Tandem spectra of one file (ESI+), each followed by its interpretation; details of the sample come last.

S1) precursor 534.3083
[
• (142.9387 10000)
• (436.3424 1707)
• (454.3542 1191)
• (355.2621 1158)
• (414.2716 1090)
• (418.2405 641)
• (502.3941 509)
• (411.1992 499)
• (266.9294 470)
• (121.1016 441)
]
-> No annotation. Retention time: 314 s.

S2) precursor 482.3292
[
• (75.0270 10000) <C3H7S+>
• (428.2985 9946) <C27H42NOS+>
• (446.3091 5562) <C27H44NO2S+>
• (337.2525 4263) <C24H33O+>
• (319.2424 2383) <C24H31+>
• (92.0534 1879) <C3H10NS+>
• (209.1324 1543) <C16H17+>
• (174.0947 1348) <C8H16NOS+>
• (213.1639 1235) <C16H21+>
• (227.1434 1174) <C16H19O+>
• (159.1169 956) <C12H15+>
• (227.1785 762)
• (199.1484 732) <C15H19+>
• (380.2965 667) <C26H38NO+>
• (147.1170 580) <C11H15+>
• (464.3186 536)
• (107.0858 507) <C8H11+>
• (211.1476 495) <C16H19+>
]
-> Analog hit: Met-CA | CSCCC(NC(=O)CCC(C)C1CCC2C3C(O)CC4CC(O)CCC4(C)C3CC(O)C12C)C(=O)O | [M+H]+ | delta -58.0055 | -C2H2O2. Likely C27H47NO4S, observed as [M+H]+. The scaffold is a hypothesis. Retention time: 314 s.

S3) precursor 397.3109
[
• (397.3113 10000) <C27H41O2+ precursor>
• (85.0291 2229) <C4H5O2+>
• (145.1012 1301) <C11H13+>
• (109.1017 1273) <C8H13+>
• (159.1168 1215) <C12H15+>
• (379.2986 1096)
• (95.0861 953) <C7H11+>
• (81.0704 877) <C6H9+>
• (133.1018 773) <C10H13+>
• (119.0860 708) <C9H11+>
• (185.1328 696) <C14H17+>
• (161.1326 667) <C12H17+>
• (105.0702 619) <C8H9+>
• (199.1481 598) <C15H19+>
• (107.0857 598) <C8H11+>
• (86.0322 555)
• (147.1168 511) <C11H15+>
• (83.0858 468) <C6H11+>
]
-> Ion formula C27H41O2+; adduct and structure open. Retention time: 315 s.

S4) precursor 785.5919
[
• (357.2791 10000) <C24H37O2+>
• (81.0705 1261) <C6H9+>
• (161.1325 1199) <C12H17+>
• (221.1537 812) <C14H21O2+>
• (135.1171 791) <C10H15+>
• (339.2682 739) <C24H35O+>
• (275.2003 653) <C18H27O2+>
• (215.1792 493) <C16H23+>
• (175.1485 455) <C13H19+>
• (189.1641 403) <C14H21+>
]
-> Ion formula C48H81O8+; adduct and structure open. Retention time: 317 s.
Candidates for C24H40O4 [2M+H]+, with the chance of each: Hyodeoxycholic acid, CC(CCC(=O)O)C1CCC2C3CC(O)C4CC(O)CCC4(C)C3CCC12C (0.30) | ChenoDeoxyCholic acid, CC(CCC(=O)O)C1CCC2C3C(O)CC4CC(O)CCC4(C)C3CCC12C (0.12) | CC(CCC(=O)O)C1CCC2C3CCC4CC(O)CCC4(C)C3C(O)CC12C (0.04) | something else (0.54)

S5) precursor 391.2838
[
• (355.2633 10000) <C24H35O2+>
• (373.2737 1644) <C24H37O3+>
• (337.2525 1613) <C24H33O+>
• (159.1169 1392) <C12H15+>
• (149.0234 1075) <C8H5O3+>
• (147.1169 1022) <C11H15+>
• (213.1638 1019) <C16H21+>
• (309.2574 897) <C23H33+>
• (133.1014 765) <C10H13+>
• (319.2419 731) <C24H31+>
• (161.1326 717) <C12H17+>
• (135.1169 714) <C10H15+>
• (107.0860 694) <C8H11+>
• (199.1483 677) <C15H19+>
• (145.1013 676) <C11H13+>
• (81.0705 637) <C6H9+>
• (119.0857 598) <C9H11+>
• (105.0703 581) <C8H9+>
]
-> Level 2: cholic acid | C24H40O5 | [M+H-H2O]+ | CC(CCC(=O)O)C1CCC2C3C(O)CC4CC(O)CCC4(C)C3CC(O)C12C. Retention time: 317 s.

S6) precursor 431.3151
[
• (413.3051 10000) <C27H41O3+>
• (159.1167 1139) <C12H15+>
• (213.1643 1016) <C16H21+>
• (227.1805 999) <C17H23+>
• (145.1015 970) <C11H13+>
• (241.1956 843) <C18H25+>
• (95.0862 813) <C7H11+>
• (107.0861 770) <C8H11+>
• (147.1168 707) <C11H15+>
• (255.2106 707) <C19H27+>
• (395.2954 706) <C27H39O2+>
• (105.0705 698) <C8H9+>
• (171.1162 665) <C13H15+>
• (431.3163 659) <C27H43O4+ precursor>
• (133.1012 640) <C10H13+>
• (81.0705 637)
• (199.1476 602) <C15H19+>
• (161.1329 591) <C12H17+>
]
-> [M+H-2H2O]+ of C27H46O6; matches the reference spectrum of CC(CCCC(CO)C(=O)O)C1CCC2C3C(O)CC4CC(O)CCC4(C)C3CC(O)C12C. Retention time: 319 s.

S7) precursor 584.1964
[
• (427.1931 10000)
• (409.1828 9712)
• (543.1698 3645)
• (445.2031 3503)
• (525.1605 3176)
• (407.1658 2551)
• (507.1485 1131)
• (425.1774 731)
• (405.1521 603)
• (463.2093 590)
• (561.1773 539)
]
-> No confident match or formula. Retention time: 319 s.

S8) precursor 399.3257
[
• (381.3152 10000) <C27H41O+>
• (399.3257 3445) <C27H43O2+ precursor>
• (109.1017 2391) <C8H13+>
• (145.1013 1552) <C11H13+>
• (159.1165 1508) <C12H15+>
• (255.2109 1411) <C19H27+>
• (213.1642 1306) <C16H21+>
• (81.0706 1243) <C6H9+>
• (121.1013 1207)
• (107.0860 1121) <C8H11+>
• (227.1797 1119) <C17H23+>
• (358.2827 1081)
• (95.0861 981) <C7H11+>
• (161.1325 974) <C12H17+>
• (253.1939 956)
• (363.3039 945) <C27H39+>
• (119.0858 934) <C9H11+>
• (105.0704 815) <C8H9+>
]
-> Ion formula C27H43O2+; adduct and structure open. Retention time: 320 s.

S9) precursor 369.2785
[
• (369.2791 10000) <C25H37O2+ precursor>
• (159.1170 2810) <C12H15+>
• (161.1326 2045) <C12H17+>
• (213.1640 1730) <C16H21+>
• (133.1014 1501) <C10H13+>
• (199.1481 1410) <C15H19+>
• (173.1328 1409) <C13H17+>
• (147.1166 1387) <C11H15+>
• (319.2426 1290) <C24H31+>
• (145.1013 1287) <C11H13+>
• (81.0705 1257) <C6H9+>
• (95.0861 1160) <C7H11+>
• (107.0860 1138) <C8H11+>
• (105.0702 1047) <C8H9+>
• (119.0856 1009) <C9H11+>
• (337.2509 958)
• (115.0754 920) <C6H11O2+>
• (109.1015 883) <C8H13+>
]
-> Ion formula C25H37O2+; adduct and structure open. Class: Steroids and steroid derivatives. Retention time: 321 s.

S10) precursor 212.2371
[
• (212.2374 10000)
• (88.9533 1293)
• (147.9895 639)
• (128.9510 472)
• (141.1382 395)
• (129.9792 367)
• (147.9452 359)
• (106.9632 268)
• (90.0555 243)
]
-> Unknown. Retention time: 322 s.

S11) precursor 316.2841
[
• (95.0861 10000) <C7H11+>
• (263.2372 8726) <C18H31O+>
• (245.2265 8667) <C18H29+>
• (81.0706 8125) <C6H9+>
• (109.1017 6494) <C8H13+>
• (97.1018 6440) <C7H13+>
• (83.0862 6104) <C6H11+>
• (280.2640 5229) <C18H34NO+>
• (147.1169 3877) <C11H15+>
• (298.2740 3064) <C18H36NO2+>
• (123.1172 2832) <C9H15+>
• (121.1016 2817)
• (161.1329 2612) <C12H17+>
• (133.1015 2563) <C10H13+>
• (107.0860 2382) <C8H11+>
• (111.1171 2235) <C8H15+>
• (149.1326 2222) <C11H17+>
• (135.1174 2203) <C10H15+>
]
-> Ion formula C18H38NO3+; adduct and structure open. Retention time: 322 s.

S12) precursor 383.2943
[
• (383.2943 10000) <C26H39O2+ precursor>
• (133.1014 4399) <C10H13+>
• (121.1015 2245)
• (365.2848 2107) <C26H37O+>
• (95.0861 1749) <C7H11+>
• (135.1171 1638) <C10H15+>
• (107.0860 1538) <C8H11+>
• (159.1173 1462) <C12H15+>
• (147.1169 1335) <C11H15+>
• (187.1483 1296) <C14H19+>
• (161.1324 1210) <C12H17+>
• (119.0858 1195) <C9H11+>
• (109.1014 1143) <C8H13+>
• (145.1013 1130) <C11H13+>
• (93.0705 1070) <C7H9+>
• (173.1329 1059) <C13H17+>
• (81.0705 984) <C6H9+>
• (201.1639 919) <C15H21+>
]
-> Ion formula C26H39O2+; adduct and structure open. Retention time: 322 s.

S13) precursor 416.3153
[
• (357.2788 10000) <C24H37O2+>
• (161.1325 2754) <C12H17+>
• (135.1170 2056) <C10H15+>
• (81.0705 1490) <C6H9+>
• (147.1166 1010) <C11H15+>
• (149.1325 1006) <C11H17+>
• (221.1540 891) <C14H21O2+>
• (175.1478 873) <C13H19+>
• (375.2896 816) <C24H39O3+>
• (215.1791 797) <C16H23+>
• (107.0860 783) <C8H11+>
• (201.1643 782) <C15H21+>
• (121.1013 767)
• (133.1013 748) <C10H13+>
• (189.1640 722) <C14H21+>
• (95.0860 707) <C7H11+>
• (109.1013 693) <C8H13+>
• (339.2681 632) <C24H35O+>
]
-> Ion formula C26H42NO3+; adduct and structure open. Retention time: 323 s.

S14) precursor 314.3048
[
• (296.2946 10000) <C19H38NO+>
• (266.2845 1309) <C18H36N+>
• (278.2846 1009) <C19H36N+>
• (95.0860 970) <C7H11+>
• (81.0706 787) <C6H9+>
• (279.2328 633)
• (109.1016 475) <C8H13+>
• (83.0861 438) <C6H11+>
• (121.1015 402)
]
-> Ion formula C19H40NO2+; adduct and structure open. Retention time: 324 s.

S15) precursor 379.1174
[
• (285.0758 10000) <C16H13O5+>
• (183.0289 6460) <C8H7O5+>
• (165.0183 5513) <C8H5O4+>
• (273.0757 5322) <C15H13O5+>
• (107.0495 1879) <C7H7O+>
• (191.0339 499) <C10H7O4+>
• (147.0442 419) <C9H7O2+>
]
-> Ion formula C22H19O6+; adduct and structure open. Retention time: 324 s.

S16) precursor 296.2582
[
• (279.2319 10000) <C18H31O2+>
• (127.1119 3987) <C8H15O+>
• (135.1170 3755) <C10H15+>
• (109.1015 3718) <C8H13+>
• (95.0860 3682) <C7H11+>
• (153.1275 3596) <C10H17O+>
• (81.0704 3425) <C6H9+>
• (296.2589 3108) <C18H34NO2+ precursor>
• (261.2212 2437) <C18H29O+>
• (93.0704 1979) <C7H9+>
• (121.1014 1929)
• (107.0859 1910) <C8H11+>
• (233.2263 1508) <C17H29+>
• (83.0862 1462) <C6H11+>
• (243.2107 1403) <C18H27+>
• (169.1218 1232) <C10H17O2+>
• (119.0855 1154) <C9H11+>
• (123.1173 1151) <C9H15+>
]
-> Ion formula C18H34NO2+; adduct and structure open. Retention time: 327 s.

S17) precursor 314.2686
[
• (279.2320 10000) <C18H31O2+>
• (296.2950 8130)
• (172.1333 7720) <C9H18NO2+>
• (296.2586 6172) <C18H34NO2+>
• (109.1016 4995) <C8H13+>
• (187.1329 4229) <C10H19O3+>
• (135.1170 3740) <C10H15+>
• (127.1120 3704) <C8H15O+>
• (173.1175 3069) <C9H17O3+>
• (123.1171 3010) <C9H15+>
• (155.1068 2693) <C9H15O2+>
• (81.0705 2659) <C6H9+>
• (153.1275 2603) <C10H17O+>
• (186.1492 2404) <C10H20NO2+>
• (95.0860 2341) <C7H11+>
• (107.0859 2219) <C8H11+>
• (261.2210 2197) <C18H29O+>
• (169.1224 2111) <C10H17O2+>
]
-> Ion formula C18H36NO3+; adduct and structure open. Retention time: 327 s.

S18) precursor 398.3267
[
• (85.0290 10000) <C4H5O2+>
• (398.3259 7710) <C23H44NO4+ precursor>
• (357.2785 1021)
• (339.2552 508)
• (357.2034 502)
]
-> acylcarnitine; CAR 16:1; C23H43NO4; [M+H]+. Retention time: 328 s.

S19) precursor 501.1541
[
• (107.0496 10000) <C7H7O+>
• (407.1125 5229) <C23H19O7+>
• (313.0707 4902) <C17H13O6+>
• (195.0290 3740) <C9H7O5+>
• (395.1126 3210) <C22H19O7+>
• (301.0707 1898) <C16H13O6+>
• (271.0603 1835) <C15H11O5+>
• (289.0697 1265)
• (259.0603 984) <C14H11O5+>
• (183.0288 967) <C8H7O5+>
• (165.0184 938) <C8H5O4+>
• (151.0389 914) <C8H7O3+>
• (191.0339 900) <C10H7O4+>
• (349.1071 832) <C21H17O5+>
• (255.0650 806) <C15H11O4+>
• (177.0182 732) <C9H5O4+>
• (123.0445 688) <C7H7O2+>
• (267.0659 640) <C16H11O4+>
]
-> C29H25O8+; most likely C29H24O8 as [M+H]+. No structure assigned. Retention time: 329 s.
Candidates for C29H24O8 [M+H]+, with the chance of each: gericudranin D, O=C1c2c(O)c(Cc3ccc(O)cc3)c(O)c(Cc3ccc(O)cc3)c2OC(c2ccc(O)cc2)C1O (0.14) | something else (0.86)

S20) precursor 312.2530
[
• (277.2163 10000) <C18H29O2+>
• (295.2271 5137) <C18H31O3+>
• (294.2430 4294) <C18H32NO2+>
• (165.1274 2781) <C11H17O+>
• (85.1019 665) <C6H13+>
• (109.1015 632) <C8H13+>
• (95.0495 622) <C6H7O+>
• (113.0968 523) <C7H13O+>
• (81.0707 522) <C6H9+>
• (93.0704 519) <C7H9+>
• (95.0861 517) <C7H11+>
• (151.1120 438) <C10H15O+>
]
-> Ion formula C18H34NO3+; adduct and structure open. Retention time: 330 s.

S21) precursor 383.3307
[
• (383.3313 10000) <C27H43O+ precursor>
• (109.1016 3118) <C8H13+>
• (81.0705 3091) <C6H9+>
• (95.0861 3083) <C7H11+>
• (161.1322 1852) <C12H17+>
• (135.1171 1692) <C10H15+>
• (147.1167 1619) <C11H15+>
• (107.0858 1605) <C8H11+>
• (175.1483 1600) <C13H19+>
• (121.1015 1578)
• (149.1325 1416) <C11H17+>
• (163.1479 1357) <C12H19+>
• (133.1016 1313) <C10H13+>
• (119.0857 1283) <C9H11+>
• (105.0702 1239) <C8H9+>
• (189.1638 1198) <C14H21+>
• (123.1169 1172) <C9H15+>
• (201.1637 1168) <C15H21+>
]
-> Ion formula C27H43O+; adduct and structure open. Class: Steroids and steroid derivatives. Retention time: 331 s.

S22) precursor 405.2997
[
• (369.2788 10000) <C25H37O2+>
• (387.2896 5654) <C25H39O3+>
• (159.1171 5015) <C12H15+>
• (337.2518 3191)
• (161.1328 2542) <C12H17+>
• (133.1014 2467) <C10H13+>
• (105.0703 2129) <C8H9+>
• (319.2427 2123) <C24H31+>
• (147.1172 2117) <C11H15+>
• (145.1013 2047) <C11H13+>
• (355.2624 1924)
• (173.1324 1918) <C13H17+>
• (199.1478 1669) <C15H19+>
• (213.1641 1533) <C16H21+>
• (115.0757 1514) <C6H11O2+>
• (135.1173 1332) <C10H15+>
• (95.0859 1232) <C7H11+>
• (81.0703 1014) <C6H9+>
]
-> [M+H]+ of C25H40O4; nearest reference COC(=O)CCC(C)C1CCC2C3CC(=O)C4CC(O)CCC4(C)C3CCC12C, or a close isomer. Retention time: 334 s.

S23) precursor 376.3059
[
• (118.0502 10000) <C4H8NO3+>
• (376.3063 6611) <C20H42NO5+ precursor>
• (358.2966 2588) <C20H40NO4+>
• (340.2849 1542) <C20H38NO3+>
• (282.2795 1110) <C18H36NO+>
• (88.0398 941) <C3H6NO2+>
• (310.2747 808) <C19H36NO2+>
• (76.0401 535) <C2H6NO2+>
• (312.2906 512) <C19H38NO2+>
• (322.2744 486) <C20H36NO2+>
• (114.0553 424) <C5H8NO2+>
• (102.0556 412) <C4H8NO2+>
]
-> C20H42NO5+; most likely C20H41NO5 as [M+H]+. No structure assigned. Retention time: 335 s.
Candidates for C20H41NO5 [M+H]+, with the chance of each: CCCCCCCCCCCCCCC(O)C(O)C(CO)NCC(=O)O (in silico) (0.17) | something else (0.83)

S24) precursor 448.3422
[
• (448.3418 10000) <C27H46NO4+ precursor>
• (85.0290 7373) <C4H5O2+>
• (95.0860 1344) <C7H11+>
• (81.0706 1216) <C6H9+>
• (93.0703 1053) <C7H9+>
• (144.1020 666) <C7H14NO2+>
• (121.1014 639)
• (119.0860 556) <C9H11+>
• (79.0547 548) <C6H7+>
• (133.1014 469) <C10H13+>
• (107.0858 427) <C8H11+>
• (109.1019 425) <C8H13+>
• (91.0547 415) <C7H7+>
• (147.1172 332) <C11H15+>
• (117.0702 328) <C9H9+>
]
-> Tentative: CAR 20:4 (C27H45NO4, [M+H]+). Retention time: 335 s.

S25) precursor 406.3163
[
• (406.3175 10000) <C21H44NO6+ precursor>
• (148.0604 9062) <C5H10NO4+>
• (388.3056 4082) <C21H42NO5+>
• (102.0554 3779) <C4H8NO2+>
• (130.0499 3579) <C5H8NO3+>
• (84.0452 1879) <C4H6NO+>
• (88.0400 1665) <C3H6NO2+>
• (118.0501 1569) <C4H8NO3+>
• (106.0502 1482) <C3H8NO3+>
• (104.0710 1129) <C4H10NO2+>
• (370.2940 1108)
• (340.2840 956) <C20H38NO3+>
• (342.2991 942)
• (360.3098 750)
• (312.2907 528) <C19H38NO2+>
• (81.0706 474) <C6H9+>
• (95.0862 474) <C7H11+>
• (86.0603 413) <C4H8NO+>
]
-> C21H44NO6+; most likely C21H43NO6 as [M+H]+. No structure assigned. Retention time: 337 s.

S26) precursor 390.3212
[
• (132.0657 10000) <C5H10NO3+>
• (390.3216 9805) <C21H44NO5+ precursor>
• (86.0606 5342) <C4H8NO+>
• (372.3108 2803) <C21H42NO4+>
• (88.0763 1642) <C4H10NO+>
• (326.3053 1544) <C20H40NO2+>
• (344.3157 1091) <C20H42NO3+>
• (102.0554 923) <C4H8NO2+>
• (354.3002 897) <C21H40NO3+>
• (90.0555 823) <C3H8NO2+>
• (104.0709 763) <C4H10NO2+>
• (308.2952 632) <C20H38NO+>
• (282.2791 560) <C18H36NO+>
• (324.2905 536) <C20H38NO2+>
• (296.2943 461) <C19H38NO+>
]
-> C21H44NO5+; most likely C21H43NO5 as [M+H]+. No structure assigned. Retention time: 337 s.
Candidates for C21H43NO5 [M+H]+, with the chance of each: CCCCCCCCCCCCCCC(O)C(O)C(CO)NC(C)C(=O)O (in silico) (0.18) | something else (0.82)

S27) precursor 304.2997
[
• (304.2998 10000) <C21H38N+ precursor>
• (91.0548 3481) <C7H7+>
• (212.2373 2059) <C14H30N+>
]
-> Ion formula C21H38N+; adduct and structure open. Retention time: 338 s.

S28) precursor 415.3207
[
• (119.0858 10000) <C9H11+>
• (415.3209 5815) <C27H43O3+ precursor>
• (95.0861 1470) <C7H11+>
• (161.1325 1390) <C12H17+>
• (147.1169 1214) <C11H15+>
• (215.1794 1185) <C16H23+>
• (135.1170 1091) <C10H15+>
• (107.0859 1037) <C8H11+>
• (81.0705 1024) <C6H9+>
• (149.1328 956) <C11H17+>
• (121.1015 944)
• (175.1481 930) <C13H19+>
• (109.1015 925) <C8H13+>
• (189.1637 830) <C14H21+>
• (201.1637 784) <C15H21+>
• (203.1798 723) <C15H23+>
• (397.3099 706) <C27H41O2+>
• (257.2262 705) <C19H29+>
]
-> Ion formula C27H43O3+; adduct and structure open. Retention time: 338 s.

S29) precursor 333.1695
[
• (333.1698 10000) <C19H25O5+ precursor>
• (315.1597 3281) <C19H23O4+>
• (195.0653 2629) <C10H11O4+>
• (151.0755 2260) <C9H11O2+>
• (217.0860 1608) <C13H13O3+>
• (177.0549 1307) <C10H9O3+>
• (191.1070 941) <C12H15O2+>
• (269.1542 833) <C18H21O2+>
• (95.0862 793) <C7H11+>
• (235.0968 740) <C13H15O4+>
• (189.0907 726) <C12H13O2+>
• (177.0913 677) <C11H13O2+>
• (287.1638 615) <C18H23O3+>
• (165.0916 552) <C10H13O2+>
• (219.1022 541) <C13H15O3+>
• (203.1068 510) <C13H15O2+>
• (297.1484 479) <C19H21O3+>
• (205.0858 451) <C12H13O3+>
]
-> Ion formula C19H25O5+; adduct and structure open. Retention time: 340 s.

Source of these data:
Organism or sample type: Mus musculus
Mass spectrometer: Q Exactive
Material: feces
Method: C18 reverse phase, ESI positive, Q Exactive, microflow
Treatment: normal diet (control)
Diet phase: returned to normal diet
Time: day 96
Extract: methanol-water (4:1)
Health: healthy
Dataset: 09182020 Mouse diet study microflow
